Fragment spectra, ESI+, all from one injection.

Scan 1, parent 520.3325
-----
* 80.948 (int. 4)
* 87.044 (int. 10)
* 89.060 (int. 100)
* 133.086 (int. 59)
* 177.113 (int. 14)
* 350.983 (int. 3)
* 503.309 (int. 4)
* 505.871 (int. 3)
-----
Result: Putatively undecaethylene glycol (C22H46O12, [M+NH4]+): OCCOCCOCCOCCOCCOCCOCCOCCOCCOCCOCCO. Class: Organic oxygen compounds / Organooxygen compounds. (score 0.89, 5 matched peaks). Retention 122 s.
Peak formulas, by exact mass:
503.309: C22H47O12+
177.113: C8H17O4+
133.086: C6H13O3+
89.060: C4H9O2+
87.044: C4H7O2+

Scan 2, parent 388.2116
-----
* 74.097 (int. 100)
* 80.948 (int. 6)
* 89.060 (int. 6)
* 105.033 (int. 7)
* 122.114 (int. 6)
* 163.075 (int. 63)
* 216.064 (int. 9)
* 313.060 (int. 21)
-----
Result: The ion is C22H30NO5+. Confidence 0.90. Retention 123 s.
Peak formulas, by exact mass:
163.075: C10H11O2+
105.033: C7H5O+
74.097: C4H12N+

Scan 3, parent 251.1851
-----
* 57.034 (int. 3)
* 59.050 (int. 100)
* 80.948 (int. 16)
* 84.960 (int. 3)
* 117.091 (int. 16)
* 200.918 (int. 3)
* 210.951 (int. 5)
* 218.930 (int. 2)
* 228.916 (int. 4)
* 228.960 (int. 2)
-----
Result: Likely formula C12H26O5 ([M+H]+, ion C12H27O5+). Class: Organooxygen compounds. Confidence 0.92. Retention 125 s.
Structure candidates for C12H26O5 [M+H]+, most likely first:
Tetrapropylene glycol, CC(O)COC(C)COC(C)COC(C)CO (53%)
CC(O)COC(C)COCC(C)OCC(C)O (5%)
not listed (42%)
Peak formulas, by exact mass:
117.091: C6H13O2+
59.050: C3H7O+

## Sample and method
Source: Leptospira
MS platform: Q Exactive
Study design: Leptospira was grown in two media (EMJH and a second medium, MM) and sampled after different cultivation times to determine how long cultivation is needed to detect enough molecules by mass spectrometry. Runs include a solvent blank, a standard mix and resuspension samples.
Preparation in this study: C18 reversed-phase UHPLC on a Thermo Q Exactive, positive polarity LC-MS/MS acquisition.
This injection: method: C18 RP-UHPLC Q Exactive positive mode
MassIVE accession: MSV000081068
